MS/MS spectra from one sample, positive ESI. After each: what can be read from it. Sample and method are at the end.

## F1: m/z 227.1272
79.0548/10% C6H7+
81.0705/25% C6H9+
83.0861/26% C6H11+
85.0654/13% C5H9O+
93.0704/16% C7H9+
95.0497/7% C6H7O+
95.0860/43% C7H11+
97.1016/34% C7H13+
99.0456/12%
99.0808/16% C6H11O+
107.0859/30% C8H11+
109.0664/7%
109.1015/82% C8H13+
110.1047/7%
111.0820/9%
119.0858/7% C9H11+
121.1014/27%
123.0807/18%
123.1170/20% C9H15+
125.0962/48%
127.0757/8% C7H11O2+
127.1118/18% C8H15O+
133.1012/10%
135.0823/9%
135.1186/24%
149.1325/24% C11H17+
151.1119/26% C10H15O+
151.1482/27%
153.0909/10%
163.1118/8% C11H15O+
171.1038/8%
189.1121/24% C9H17O4+
191.1431/10%
191.1823/24%
209.1535/19%
227.1275/100% C12H19O4+ precursor
ID: Ion formula C12H19O4+; adduct and structure open. RT 4.9 min.

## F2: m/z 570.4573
85.1018/17% C6H13+
87.0446/5% C4H7O2+
89.0603/100% C4H9O2+
90.0636/5%
97.1016/3% C7H13+
99.1172/3% C7H15+
111.1172/3% C8H15+
113.1327/3% C8H17+
117.0913/6% C6H13O2+
127.1482/2% C9H19+
133.0860/65%
134.0893/5%
177.1121/21% C8H17O4+
178.1154/2%
183.2106/4% C13H27+
221.1383/4% C10H21O5+
271.2630/4% C17H35O2+
283.1748/3% C12H27O7+
315.2895/3%
371.2273/10% C16H35O9+
372.2306/2%
553.4310/8% C29H61O9+
554.4346/3%
570.4559/2% C29H64NO9+ precursor
ID: Level 3: related to the [M+NH4]+ ion of Polidocanol, CCCCCCCCCCCCOCCOCCOCCOCCOCCOCCOCCOCCOCCO, with -CH2O (-30.0106 Da). Ion C29H64NO9+, neutral C29H60O9. The link is tentative. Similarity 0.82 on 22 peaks. RT 5.6 min.

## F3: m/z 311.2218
81.0705/30% C6H9+
83.0861/15% C6H11+
85.0654/12% C5H9O+
91.0557/12%
93.0704/34% C7H9+
95.0496/13% C6H7O+
95.0860/40% C7H11+
97.0653/14% C6H9O+
99.0445/100% C5H7O2+
99.0809/20% C6H11O+
105.0703/12% C8H9+
107.0859/26% C8H11+
109.0652/12% C7H9O+
109.1016/27% C8H13+
111.0807/16% C7H11O+
119.0858/18% C9H11+
121.1014/20%
123.0808/21%
123.1170/12% C9H15+
125.0963/26%
127.1119/19% C8H15O+
133.1013/16%
135.0806/12%
135.1169/14% C10H15+
137.0979/18%
139.1118/12% C9H15O+
145.1012/11% C11H13+
147.1168/19% C11H15+
149.0961/13%
151.1118/19% C10H15O+
155.1067/18% C9H15O2+
165.1275/12% C11H17O+
275.2007/20% C18H27O2+
277.2208/21%
293.2158/24%
295.2318/12%
ID: Ion formula C18H31O4+; adduct and structure open. RT 4.8 min.
Ranked candidates for C18H30O4 [M+H]+: Sterebin A, CC(=O)C=CC1C(C)(O)C(O)C(O)C2C(C)(C)CCCC21C (0.10) | none of these (0.90)

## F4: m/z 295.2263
79.0548/36% C6H7+
81.0705/87% C6H9+
83.0497/18% C5H7O+
83.0861/42% C6H11+
91.0547/27% C7H7+
93.0704/70% C7H9+
95.0496/21% C6H7O+
95.0860/78% C7H11+
97.0652/23% C6H9O+
97.1016/37% C7H13+
99.0808/40% C6H11O+
105.0702/31% C8H9+
107.0859/55% C8H11+
109.0650/17% C7H9O+
109.1015/50% C8H13+
111.0807/37% C7H11O+
119.0857/33% C9H11+
121.1014/50%
123.0806/18%
123.1169/23% C9H15+
125.0962/41%
131.0856/17% C10H11+
133.1012/44%
135.1168/38% C10H15+
137.0961/17% C9H13O+
139.1117/26% C9H15O+
147.1168/34% C11H15+
149.1325/28% C11H17+
151.1117/41% C10H15O+
161.1324/24% C12H17+
165.1275/20% C11H17O+
179.1428/22% C12H19O+
277.2159/100% C18H29O2+
278.2192/27%
279.2314/30%
295.2262/69% C18H31O3+ precursor
ID: Ion formula C18H31O3+; adduct and structure open. RT 4.9 min.

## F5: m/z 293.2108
79.0549/18% C6H7+
81.0705/37% C6H9+
83.0861/17% C6H11+
93.0704/31% C7H9+
95.0496/23% C6H7O+
95.0860/32% C7H11+
97.0653/13% C6H9O+
97.1016/16% C7H13+
99.0445/17% C5H7O2+
99.0809/31% C6H11O+
105.0702/17% C8H9+
107.0859/33% C8H11+
109.0651/17% C7H9O+
109.1015/29% C8H13+
119.0857/23% C9H11+
121.1014/26%
123.0806/18%
125.0962/29%
127.1119/14% C8H15O+
131.0873/14%
133.1013/26%
135.0805/15%
135.1169/18% C10H15+
137.0961/18% C9H13O+
145.1011/14% C11H13+
147.1169/18% C11H15+
149.0961/28%
151.1117/35% C10H15O+
161.1325/13% C12H17+
165.1276/14% C11H17O+
179.1429/14% C12H19O+
247.2057/13% C17H27O+
275.1689/17%
275.2051/33%
277.2208/30%
293.2106/100% C18H29O3+ precursor
ID: Ion formula probably C18H29O3+. RT 5.2 min.

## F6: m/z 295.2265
79.0548/26% C6H7+
81.0705/92% C6H9+
83.0861/26% C6H11+
91.0547/13% C7H7+
93.0704/43% C7H9+
95.0496/18% C6H7O+
95.0860/100% C7H11+
97.0652/15% C6H9O+
97.1017/22% C7H13+
99.0809/24% C6H11O+
105.0702/27% C8H9+
107.0859/39% C8H11+
109.0650/16% C7H9O+
109.1015/74% C8H13+
119.0858/23% C9H11+
121.1013/39%
123.0807/29%
123.1170/39% C9H15+
125.0963/21%
127.1119/13% C8H15O+
133.1012/29%
135.1168/34% C10H15+
137.1324/15% C10H17+
147.1167/21% C11H15+
149.1325/20% C11H17+
151.1117/35% C10H15O+
153.1273/22% C10H17O+
161.1325/23% C12H17+
169.1222/52% C10H17O2+
179.1428/16% C12H19O+
183.1379/24% C11H19O2+
261.2209/13%
277.2159/81% C18H29O2+
278.2193/19%
279.2317/79%
295.2264/19% C18H31O3+ precursor
ID: Ion C18H31O3+, likely [M+H]+ of C18H30O3; structure open. RT 5.4 min.

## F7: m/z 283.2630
79.0548/14% C6H7+
81.0705/90% C6H9+
83.0861/94% C6H11+
85.0662/16%
85.1017/61% C6H13+
93.0704/48% C7H9+
95.0860/100% C7H11+
97.0653/44% C6H9O+
97.1016/95% C7H13+
107.0858/60% C8H11+
109.1015/68% C8H13+
111.0820/44%
111.1172/38% C8H15+
115.0758/15% C6H11O2+
121.1013/76%
123.1169/30% C9H15+
125.0963/35%
129.0912/14% C7H13O2+
135.1169/95% C10H15+
137.1324/15% C10H17+
139.1118/43% C9H15O+
149.1345/64%
151.1503/13%
153.1274/28% C10H17O+
163.1480/47%
167.1453/20%
177.1638/30%
181.1586/19% C12H21O+
191.1824/22%
195.1771/13%
219.2108/17% C16H27+
242.2477/15%
247.2419/66% C18H31+
248.2454/16%
265.2525/35% C18H33O+
283.2635/23% C18H35O2+ precursor
ID: Ion formula C18H35O2+; adduct and structure open. RT 5.7 min.

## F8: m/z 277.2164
79.0549/36% C6H7+
81.0705/95% C6H9+
91.0557/46%
93.0704/80% C7H9+
95.0860/100% C7H11+
99.0445/34%
99.0809/40% C6H11O+
105.0702/59% C8H9+
107.0859/86% C8H11+
109.0652/47% C7H9O+
109.1015/57% C8H13+
111.0820/23%
111.1170/24%
117.0701/28% C9H9+
119.0857/49% C9H11+
121.1013/73%
123.0806/34%
123.1171/33% C9H15+
125.0962/27%
131.0856/28% C10H11+
133.1012/53%
135.0806/26%
135.1168/58% C10H15+
145.1012/43% C11H13+
147.1168/44% C11H15+
149.0233/41%
149.0961/43%
149.1345/40%
151.1116/44%
159.1168/31% C12H15+
161.1325/29% C12H17+
163.1118/36% C11H15O+
175.1116/24%
181.1220/28%
233.1356/28%
261.1893/28%
ID: Level 3: C18H30O3 | [M+H-H2O]+ | FA 18:3;O or isomer. The places of the oxygens and of any double bond are not determined. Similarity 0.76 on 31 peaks. RT 4.8 min.

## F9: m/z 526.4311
83.0861/2%
85.1017/26% C6H13+
87.0446/4%
89.0602/100%
90.0635/5%
97.1017/3%
99.1173/5% C7H15+
111.1171/4%
113.1327/4% C8H17+
117.0913/5% C6H13O2+
127.1485/3%
133.0860/75%
134.0894/6%
177.1121/23%
178.1154/3%
183.2107/4% C13H27+
221.1381/5%
239.1487/3%
271.2630/4%
283.1751/3%
315.2891/5%
327.2010/18% C14H31O8+
328.2043/3%
509.4047/18% C27H57O8+
510.4081/7%
526.4313/2% C27H60NO8+ precursor
ID: Ion C27H60NO8+, likely [M+NH4]+ of C27H56O8; structure open. RT 5.6 min.
Ranked candidates for C27H56O8 [M+NH4]+: CCCCCCCCCCCCCOCCOCCOCCOCCOCCOCCOCCO (0.19) | CCCCCCCCCCCC(C)OCCOCCOCCOCCOCCOCCOCCO (in silico) (0.10) | none of these (0.71)

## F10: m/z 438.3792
81.0704/5% C6H9+
83.0860/3%
85.1017/20% C6H13+
87.0445/3%
89.0602/100%
90.0634/5%
93.0703/4% C7H9+
95.0860/5% C7H11+
97.1017/3%
99.1172/3%
107.0706/3%
107.0858/3%
109.0652/2%
109.1015/4% C8H13+
111.0445/2%
111.1171/3%
119.0857/2%
121.1014/4%
133.0860/67%
134.0894/5%
135.1167/3%
149.1325/2%
151.0965/6% C6H15O4+
177.1121/14%
183.2106/3%
195.1225/5% C8H19O5+
239.1487/47% C10H23O6+
240.1519/6%
271.2627/2%
421.3516/29% C23H49O6+
422.3557/8%
ID: Ion C23H52NO6+, likely [M+NH4]+ of C23H48O6; structure open. Class: Organooxygen compounds. RT 5.7 min.
Ranked candidates for C23H48O6 [M+NH4]+: 2-[2-[2-[2-(2-tridecoxyethoxy)ethoxy]ethoxy]ethoxy]ethanol, CCCCCCCCCCCCCOCCOCCOCCOCCOCCO (0.30) | none of these (0.70)

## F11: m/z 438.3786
85.1017/17% C6H13+
89.0602/100%
90.0636/6%
97.1016/2%
99.1172/3%
133.0860/65%
134.0893/5%
151.0963/5% C6H15O4+
177.1121/12%
183.2104/3%
195.1225/5% C8H19O5+
239.1487/46% C10H23O6+
240.1521/6%
271.2628/2%
421.3521/22% C23H49O6+
422.3555/8%
ID: Ion C23H52NO6+, likely [M+NH4]+ of C23H48O6; structure open. RT 5.6 min.
Ranked candidates for C23H48O6 [M+NH4]+: 2-[2-[2-[2-(2-tridecoxyethoxy)ethoxy]ethoxy]ethoxy]ethanol, CCCCCCCCCCCCCOCCOCCOCCOCCOCCO (0.30) | none of these (0.70)

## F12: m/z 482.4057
81.0705/6% C6H9+
83.0861/4%
85.1017/20% C6H13+
87.0446/4%
89.0602/100%
90.0635/5%
93.0704/4%
95.0494/3%
95.0859/5% C7H11+
97.1016/5% C7H13+
99.1171/3%
107.0708/3%
107.0859/3%
109.0652/2%
109.1014/4%
111.0808/3%
111.1171/3%
117.0913/3%
119.0856/2%
121.1015/2%
123.1170/2%
125.0962/3%
133.0860/66%
134.0893/5%
177.1121/20%
178.1157/2%
183.2106/3%
193.1226/3%
195.1225/4%
239.1486/3%
271.2628/3%
283.1749/29% C12H27O7+
284.1783/4%
447.3478/3%
465.3786/18% C25H53O7+
466.3824/6%
ID: Ion C25H56NO7+, likely [M+NH4]+ of C25H52O7; structure open. Class: Organooxygen compounds. RT 5.7 min.
Ranked candidates for C25H52O7 [M+NH4]+: CCCCCCCCCCCCCOCCOCCOCCOCCOCCOCCO (0.30) | CC(C)CCCCCCCCCCOCCOCCOCCOCCOCCOCCO (0.09) | none of these (0.61)

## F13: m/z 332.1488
105.0338/11% C7H5O+ benzoyl
149.0596/100% C9H9O2+ (piece *CCOC(=O)c1ccccc1)
150.0629/12%
ID: Best structure, with high confidence: Diethylene glycol dibenzoate, O=C(OCCOCCOC(=O)c1ccccc1)c1ccccc1 (C18H18O5, [M+NH4]+). RT 5.0 min.
Ranked candidates for C18H18O5 [M+NH4]+: Diethylene glycol dibenzoate, O=C(OCCOCCOC(=O)c1ccccc1)c1ccccc1 (0.97) | none of these (0.03)

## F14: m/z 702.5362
83.0861/2%
85.1018/22% C6H13+
87.0446/10% C4H7O2+
89.0603/100% C4H9O2+
90.0636/4%
97.1016/3%
99.1173/4% C7H15+
111.1171/3%
113.1328/3%
117.0913/10% C6H13O2+
127.1483/2%
131.0704/4%
133.0860/67%
134.0893/5%
161.1173/2%
175.0966/2%
177.1122/22% C8H17O4+
178.1154/2%
183.2108/5% C13H27+
221.1384/5% C10H21O5+
271.2631/4%
315.2896/4% C19H39O3+
503.3053/3%
685.5097/4% C35H73O12+
686.5124/2%
702.5359/4% C35H76NO12+ precursor
ID: Ion C35H76NO12+, likely [M+NH4]+ of C35H72O12; structure open. RT 5.5 min.
Ranked candidates for C35H72O12 [M+NH4]+: CCCCCCCCCCCCCOCCOCCOCCOCCOCCOCCOCCOCCOCCOCCOCCO (0.30) | CC(C)CCCCCCCCCCOCCOCCOCCOCCOCCOCCOCCOCCOCCOCCOCCO (0.08) | none of these (0.62)

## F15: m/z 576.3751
79.0556/13%
81.0705/25% C6H9+
83.0861/23% C6H11+
93.0704/22% C7H9+
95.0496/12% C6H7O+
95.0860/33% C7H11+
97.0652/11% C6H9O+
97.1016/51% C7H13+
99.0445/17% C5H7O2+
107.0859/30% C8H11+
109.0651/14% C7H9O+
109.1015/42% C8H13+
111.0807/15% C7H11O+
119.0858/12% C9H11+
121.1028/14%
123.0807/14%
125.0963/88%
133.1013/14%
135.0806/14%
137.0962/12% C9H13O+
139.0754/11% C8H11O2+
143.1066/15% C8H15O2+
153.0910/17%
171.1039/15% C12H13N+•
173.1196/18% C12H15N+•
189.1121/75% C9H17O4+
213.1153/14% C14H15NO+•
227.1276/100% C12H19O4+
228.1312/13%
245.1423/31% C15H19NO2+•
369.2271/31% C20H33O6+
371.2450/18%
387.2384/19% C20H35O7+
399.2389/30% C21H35O7+
541.3375/24% C29H49O9+
542.3421/12%
ID: Ion formula C29H54NO10+; adduct and structure open. RT 5.1 min.

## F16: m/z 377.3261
81.0713/2%
85.1017/18% C6H13+
89.0602/100%
90.0645/5%
95.0862/2%
97.1018/2%
107.0706/7% C4H11O3+
133.0860/44%
134.0911/3%
151.0965/10% C6H15O4+
177.1122/8%
195.1227/40% C8H19O5+
196.1262/4%
377.3268/6% C21H45O5+ precursor
ID: Ion C21H45O5+, likely [M+H]+ of C21H44O5; structure open. RT 5.7 min.
Ranked candidates for C21H44O5 [M+H]+: 2-[2-[2-(2-tridecoxyethoxy)ethoxy]ethoxy]ethanol, CCCCCCCCCCCCCOCCOCCOCCOCCO (0.43) | 2-[2-[2-[2-(11-methyldodecoxy)ethoxy]ethoxy]ethoxy]ethanol, CC(C)CCCCCCCCCCOCCOCCOCCOCCO (0.05) | none of these (0.52)

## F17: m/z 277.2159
79.0548/36% C6H7+
81.0341/15% C5H5O+
81.0705/100% C6H9+
83.0497/16% C5H7O+
83.0861/17% C6H11+
91.0547/24% C7H7+
93.0704/75% C7H9+
95.0496/22% C6H7O+
95.0860/92% C7H11+
97.1017/12% C7H13+
99.0809/29% C6H11O+
105.0703/27% C8H9+
107.0859/61% C8H11+
109.0652/18% C7H9O+
109.1015/45% C8H13+
119.0858/28% C9H11+
121.1014/51%
123.1170/25% C9H15+
125.0963/17%
131.0857/15% C10H11+
133.1013/31%
135.1169/52% C10H15+
137.1325/15% C10H17+
145.1011/13% C11H13+
147.1169/24% C11H15+
149.0234/20%
149.0961/14%
149.1324/25% C11H17+
151.1118/40% C10H15O+
159.1169/13% C12H15+
161.1325/22% C12H17+
173.1323/13% C13H17+
179.1068/22% C11H15O2+
179.1430/38% C12H19O+
235.1691/22% C15H23O2+
277.2154/78% C18H29O2+ precursor
ID: Ion formula C18H29O2+; adduct and structure open. RT 5.3 min.

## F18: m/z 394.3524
85.1017/16% C6H13+
89.0602/100%
90.0635/5%
99.1173/2%
107.0706/8% C4H11O3+
133.0860/52%
134.0894/4%
151.0965/9% C6H15O4+
177.1121/11%
195.1227/83% C8H19O5+
196.1261/9%
377.3259/30% C21H45O5+
378.3297/9%
ID: Ion C21H48NO5+, likely [M+NH4]+ of C21H44O5; structure open. RT 5.7 min.
Ranked candidates for C21H44O5 [M+NH4]+: 2-[2-[2-(2-tridecoxyethoxy)ethoxy]ethoxy]ethanol, CCCCCCCCCCCCCOCCOCCOCCOCCO (0.30) | 2-[2-[2-[2-(11-methyldodecoxy)ethoxy]ethoxy]ethoxy]ethanol, CC(C)CCCCCCCCCCOCCOCCOCCOCCO (0.05) | none of these (0.65)

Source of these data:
Species named by the depositors: Bike
Mass spectrometer: Q Exactive
Study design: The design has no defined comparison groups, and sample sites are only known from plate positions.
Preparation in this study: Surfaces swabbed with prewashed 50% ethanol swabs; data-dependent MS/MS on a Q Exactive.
Setting: bike and helmet surfaces
Extract: 50% ethanol swab
Material: swab of bike, helmet or lock surface
Dataset: Wide MS Course Human Habitat Group 1
